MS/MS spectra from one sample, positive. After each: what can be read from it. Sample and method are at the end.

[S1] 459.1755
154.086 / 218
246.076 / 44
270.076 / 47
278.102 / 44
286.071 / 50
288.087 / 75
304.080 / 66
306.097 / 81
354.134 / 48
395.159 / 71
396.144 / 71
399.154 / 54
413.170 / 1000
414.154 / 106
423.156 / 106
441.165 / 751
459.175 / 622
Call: Ion formula probably C23H27N2O8+. Confidence 0.59. tR 3.9 min.
Annotated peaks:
459.175: precursor
441.165: C23H25N2O7+ loss of H2O
423.156: C23H23N2O6+ loss of 2 H2O
414.154: C22H24NO7+ loss of CH3NO
413.170: C22H25N2O6+ loss of CH2O2
396.144: C22H22NO6+ loss of CH5NO2
395.159: C22H23N2O5+ loss of CH2O2 + H2O
354.134: C20H20NO5+ loss of C3H7NO3
306.097: C15H16NO6+ loss of C8H11NO2
288.087: C15H14NO5+ loss of C8H13NO3
286.071: C15H12NO5+ loss of C8H15NO3
278.102: C14H16NO5+ loss of C9H11NO3
270.076: C15H12NO4+ loss of C8H15NO4
246.076: C13H12NO4+
154.086: C8H12NO2+

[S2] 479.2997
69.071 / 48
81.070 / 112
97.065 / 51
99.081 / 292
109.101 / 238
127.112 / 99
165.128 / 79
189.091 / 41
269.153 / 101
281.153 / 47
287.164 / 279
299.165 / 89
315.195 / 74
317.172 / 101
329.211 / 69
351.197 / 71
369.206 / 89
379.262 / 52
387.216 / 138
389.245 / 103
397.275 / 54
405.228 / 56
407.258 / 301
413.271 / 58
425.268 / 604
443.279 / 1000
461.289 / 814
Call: Composition C27H43O7+; not identified further. Confidence 0.99. tR 3.9 min.
Annotated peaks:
461.289: C27H41O6+ loss of H2O
443.279: C27H39O5+ loss of 2 H2O
425.268: C27H37O4+ loss of 3 H2O
407.258: C27H35O3+ loss of H8O4
405.228: C23H33O6+ loss of C4H10O
397.275: C26H37O3+ loss of CH6O4
329.211: C21H29O3+ loss of C6H14O4
287.164: C18H23O3+ loss of C9H20O4
189.091: C12H13O2+
165.128: C11H17O+
127.112: C8H15O+
109.101: C8H13+
99.081: C6H11O+
97.065: C6H9O+
81.070: C6H9+
69.071: C5H9+

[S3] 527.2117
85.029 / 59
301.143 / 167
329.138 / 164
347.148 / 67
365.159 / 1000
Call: Likely formula C25H34O12 ([M+H]+, ion C25H35O12+). Confidence 0.99. tR 4.0 min.
Annotated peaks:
365.159: C19H25O7+ loss of C6H10O5
347.148: C19H23O6+ loss of C6H12O6
329.138: C19H21O5+ loss of C6H14O7
301.143: C18H21O4+
85.029: C4H5O2+

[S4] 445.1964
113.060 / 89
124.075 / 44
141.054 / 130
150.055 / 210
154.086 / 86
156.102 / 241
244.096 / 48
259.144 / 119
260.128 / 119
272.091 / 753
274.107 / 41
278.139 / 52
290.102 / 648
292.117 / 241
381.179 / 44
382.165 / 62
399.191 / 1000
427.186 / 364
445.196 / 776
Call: Composition C23H29N2O7+; not identified further. Confidence 1.00. tR 4.0 min.
Annotated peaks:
445.196: precursor
427.186: C23H27N2O6+ loss of H2O
399.191: C22H27N2O5+ loss of CH2O2
382.165: C22H24NO5+ loss of CH5NO2
290.102: C15H16NO5+ loss of C8H13NO2
278.139: C15H20NO4+ loss of C8H9NO3
274.107: C15H16NO4+ loss of C8H13NO3
272.091: C15H14NO4+ loss of C8H15NO3
260.128: C15H18NO3+ loss of C8H11NO4
259.144: C15H19N2O2+ loss of C8H10O5
244.096: C14H14NO3+
156.102: C8H14NO2+
154.086: C8H12NO2+
150.055: C8H8NO2+
141.054: C7H9O3+
124.075: C7H10NO+
113.060: C6H9O2+

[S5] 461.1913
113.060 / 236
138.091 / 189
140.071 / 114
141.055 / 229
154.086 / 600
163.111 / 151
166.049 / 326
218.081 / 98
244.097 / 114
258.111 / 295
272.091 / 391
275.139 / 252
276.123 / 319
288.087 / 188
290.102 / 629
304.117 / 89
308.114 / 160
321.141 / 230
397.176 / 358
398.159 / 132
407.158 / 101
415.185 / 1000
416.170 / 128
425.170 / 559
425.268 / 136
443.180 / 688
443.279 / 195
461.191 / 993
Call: Composition C23H29N2O8+; not identified further. Confidence 0.95. tR 4.2 min.
Annotated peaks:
461.191: precursor
443.180: C23H27N2O7+ loss of H2O
425.170: C23H25N2O6+ loss of 2 H2O
416.170: C22H26NO7+ loss of CH3NO
415.185: C22H27N2O6+ loss of CH2O2
407.158: C20H25NO8+•
397.176: C22H25N2O5+ loss of CH2O2 + H2O
308.114: C15H18NO6+ loss of C8H11NO2
290.102: C15H16NO5+ loss of C8H13NO3
288.087: C15H14NO5+ loss of C8H15NO3
276.123: C15H18NO4+ loss of C8H11NO4
275.139: C15H19N2O3+ loss of C8H10O5
244.097: C14H14NO3+
218.081: C12H12NO3+
166.049: C8H8NO3+
163.111: C11H15O+
154.086: C8H12NO2+
141.055: C7H9O3+
140.071: C7H10NO2+
138.091: C8H12NO+
113.060: C6H9O2+

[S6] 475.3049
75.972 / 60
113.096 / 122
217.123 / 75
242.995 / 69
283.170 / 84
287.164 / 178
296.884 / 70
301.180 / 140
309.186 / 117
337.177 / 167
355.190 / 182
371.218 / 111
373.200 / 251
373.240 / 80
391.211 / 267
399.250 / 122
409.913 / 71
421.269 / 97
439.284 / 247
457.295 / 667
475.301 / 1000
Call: Composition C28H43O6+; not identified further. Confidence 0.96. tR 4.2 min.
Annotated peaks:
475.301: precursor
457.295: C28H41O5+ loss of H2O
439.284: C28H39O4+ loss of 2 H2O
391.211: C22H31O6+ loss of C6H12
301.180: C19H25O3+ loss of C9H18O3
287.164: C18H23O3+ loss of C10H20O3
283.170: C19H23O2+ loss of C9H20O4
217.123: C14H17O2+
113.096: C7H13O+

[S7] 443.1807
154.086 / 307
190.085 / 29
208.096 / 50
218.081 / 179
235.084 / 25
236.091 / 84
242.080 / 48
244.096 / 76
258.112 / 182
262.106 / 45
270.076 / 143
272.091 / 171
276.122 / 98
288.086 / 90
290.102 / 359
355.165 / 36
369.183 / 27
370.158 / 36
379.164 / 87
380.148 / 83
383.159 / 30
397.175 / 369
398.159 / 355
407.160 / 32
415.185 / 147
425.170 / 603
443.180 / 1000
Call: Likely formula C23H26N2O7 ([M+H]+, ion C23H27N2O7+). Confidence 0.93. tR 4.2 min.
Annotated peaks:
443.180: precursor
425.170: C23H25N2O6+ loss of H2O
407.160: C23H23N2O5+ loss of 2 H2O
398.159: C22H24NO6+ loss of CH3NO
380.148: C22H22NO5+ loss of CH5NO2
379.164: C22H23N2O4+ loss of CH2O2 + H2O
355.165: C20H23N2O4+ loss of C3H4O3
288.086: C15H14NO5+ loss of C8H13NO2
276.122: C15H18NO4+ loss of C8H9NO3
272.091: C15H14NO4+ loss of C8H13NO3
270.076: C15H12NO4+ loss of C8H15NO3
258.112: C15H16NO3+ loss of C8H11NO4
244.096: C14H14NO3+ loss of C9H13NO4
236.091: C12H14NO4+
218.081: C12H12NO3+
208.096: C11H14NO3+
154.086: C8H12NO2+

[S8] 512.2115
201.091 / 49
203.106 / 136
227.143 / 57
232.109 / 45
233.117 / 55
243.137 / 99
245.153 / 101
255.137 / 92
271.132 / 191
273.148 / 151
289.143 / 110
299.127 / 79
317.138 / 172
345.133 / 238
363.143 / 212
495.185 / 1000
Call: Likely formula C24H30O11 ([M+NH4]+, ion C24H34NO11+). Confidence 0.99. tR 4.3 min.
Annotated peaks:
495.185: C24H31O11+ loss of NH3
363.143: C19H23O7+ loss of C5H11NO4
345.133: C19H21O6+ loss of C5H13NO5
317.138: C18H21O5+ loss of C6H13NO6
289.143: C17H21O4+
273.148: C17H21O3+
271.132: C17H19O3+
255.137: C17H19O2+
245.153: C16H21O2+
243.137: C16H19O2+
233.117: C14H17O3+
227.143: C16H19O+
203.106: C13H15O2+
201.091: C13H13O2+
Chance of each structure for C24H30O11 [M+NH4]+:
CC(C)c1oc(=O)cc2c1C(OC1OCC(O)C(O)C1O)C1OC(=O)C3(C)C(O)C4OC4C2(C)C13: 0.32
CC(C)c1oc(=O)cc2c1C(OC1OCC(O)(CO)C1O)C1OC(=O)C3(C)C(O)C4OC4C2(C)C13 (in silico): 0.04
other: 0.64

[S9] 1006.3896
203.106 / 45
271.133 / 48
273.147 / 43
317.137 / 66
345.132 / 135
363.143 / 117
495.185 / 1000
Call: Likely formula C24H30O11 ([2M+NH4]+, ion C48H64NO22+). This ion alone may not settle the call. Confidence 0.90. tR 4.3 min.
Annotated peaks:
495.185: C24H31O11+
345.132: C19H21O6+
271.133: C17H19O3+
203.106: C13H15O2+

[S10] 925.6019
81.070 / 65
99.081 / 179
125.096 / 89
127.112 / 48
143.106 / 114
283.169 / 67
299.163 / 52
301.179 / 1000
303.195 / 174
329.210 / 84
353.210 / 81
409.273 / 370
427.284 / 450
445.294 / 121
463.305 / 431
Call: Composition C54H85O12+; not identified further. Confidence 0.98. tR 4.4 min.
Annotated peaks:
463.305: C27H43O6+
445.294: C27H41O5+
427.284: C27H39O4+
409.273: C27H37O3+
353.210: C23H29O3+
303.195: C19H27O3+
301.179: C19H25O3+
283.169: C19H23O2+
143.106: C8H15O2+
127.112: C8H15O+
125.096: C8H13O+
99.081: C6H11O+
81.070: C6H9+
Chance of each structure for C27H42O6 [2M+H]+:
CC(C)(O)CCC(O)C(C)(O)C1CCC2C3=CC(=O)C4CC(O)C(O)CC4(C)C3=CCC21C: 0.19
shidasterone, CC1(C)CCC(C(C)(O)C2CCC3(O)C4=CC(=O)C5CC(O)C(O)CC5(C)C4CCC23C)O1: 0.09
CC(C)(O)CCC(O)C(C)(O)C1CCC2(O)C3=CC(=O)C4CC=C(O)CC4(C)C3CCC12C: 0.07
other: 0.65

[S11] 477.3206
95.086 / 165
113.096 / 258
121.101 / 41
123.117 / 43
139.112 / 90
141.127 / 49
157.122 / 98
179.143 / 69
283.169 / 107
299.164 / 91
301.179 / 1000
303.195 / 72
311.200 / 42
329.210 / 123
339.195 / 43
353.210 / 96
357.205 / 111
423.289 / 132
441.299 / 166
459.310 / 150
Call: Neutral formula C28H46O7 ([M+H-H2O]+); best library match Makisteron-A, SMILES C1(O)CC2(C)C(CC1O)C(=O)C=C1C2CCC2(C)C(C(C)(O)C(O)CC(C)C(C)(C)O)CCC12O. tR 4.6 min.
Annotated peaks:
441.299: C28H41O4+ loss of 2 H2O
423.289: C28H39O3+ loss of 3 H2O
329.210: C21H29O3+ loss of C7H16O3
303.195: C19H27O3+ loss of C9H18O3
301.179: C19H25O3+ loss of C9H20O3
157.122: C9H17O2+
141.127: C9H17O+
139.112: C9H15O+
123.117: C9H15+
121.101: C9H13+
113.096: C7H13O+
95.086: C7H11+

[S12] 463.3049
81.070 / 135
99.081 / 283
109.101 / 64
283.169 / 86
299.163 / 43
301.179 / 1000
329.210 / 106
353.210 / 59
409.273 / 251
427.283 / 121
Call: Level 2: Ecdysterone | C27H44O7 | [M+H-H2O]+ | CC(C)(O)CCC(O)C(C)(O)C1CCC2(O)C3=CC(=O)C4CC(O)C(O)CC4(C)C3CCC12C. tR 4.8 min.
Annotated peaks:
427.283: C27H39O4+ loss of 2 H2O
301.179: C19H25O3+ loss of C8H18O3
109.101: C8H13+
99.081: C6H11O+
81.070: C6H9+

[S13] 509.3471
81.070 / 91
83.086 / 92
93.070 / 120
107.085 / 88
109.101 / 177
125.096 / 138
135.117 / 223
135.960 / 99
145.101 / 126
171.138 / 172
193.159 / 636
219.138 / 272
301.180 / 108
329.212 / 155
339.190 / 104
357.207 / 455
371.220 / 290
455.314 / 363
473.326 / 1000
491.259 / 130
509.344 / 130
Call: Likely formula C29H48O7 ([M+H]+, ion C29H49O7+). Confidence 0.71. tR 5.2 min.
Annotated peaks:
509.344: precursor
473.326: C29H45O5+ loss of 2 H2O
219.138: C14H19O2+
193.159: C13H21O+
171.138: C10H19O2+
145.101: C11H13+
135.117: C10H15+
125.096: C8H13O+
109.101: C8H13+
107.085: C8H11+
93.070: C7H9+
83.086: C6H11+
81.070: C6H9+
Chance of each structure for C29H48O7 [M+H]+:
Rapisterone C, CCC(CC(O)C(C)(O)C1CCC2(O)C3=CC(=O)C4CC(O)C(O)CC4(C)C3CCC12C)C(C)(C)O: 0.42
CCC(=O)C(CC)C1OC2(C=CC(O)C3(CCC(C)(C4CCC(O)(CC)C(C)O4)O3)O2)C(C)CC1C: 0.05
CCC(CC(C)(C)O)C(O)C(C)(O)C1CCC2(O)C3=CC(=O)C4CC(O)C(O)CC4(C)C3CCC12C: 0.04
other: 0.49

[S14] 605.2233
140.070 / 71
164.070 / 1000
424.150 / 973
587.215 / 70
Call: Composition C31H33N4O9+; not identified further. Confidence 0.93. tR 5.4 min.
Annotated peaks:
587.215: C31H31N4O8+ loss of H2O
424.150: C22H22N3O6+ loss of C9H11NO3
164.070: C9H10NO2+
140.070: C7H10NO2+

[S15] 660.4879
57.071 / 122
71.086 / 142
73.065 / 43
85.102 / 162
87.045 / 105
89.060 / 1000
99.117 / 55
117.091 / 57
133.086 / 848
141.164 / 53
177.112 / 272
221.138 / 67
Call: Likely formula C32H66O12 ([M+NH4]+, ion C32H70NO12+). Confidence 0.99. tR 8.1 min.
Annotated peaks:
221.138: C10H21O5+
177.112: C8H17O4+
141.164: C10H21+
133.086: C6H13O3+
117.091: C6H13O2+
99.117: C7H15+
89.060: C4H9O2+
87.045: C4H7O2+
85.102: C6H13+
73.065: C4H9O+
71.086: C5H11+
57.071: C4H9+
Chance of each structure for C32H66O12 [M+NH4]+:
CCCCCCCCCCOCCOCCOCCOCCOCCOCCOCCOCCOCCOCCOCCO: 0.55
other: 0.45

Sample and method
Species: Podocarpus macrophyllus
Instrument: Orbitrap Fusion
This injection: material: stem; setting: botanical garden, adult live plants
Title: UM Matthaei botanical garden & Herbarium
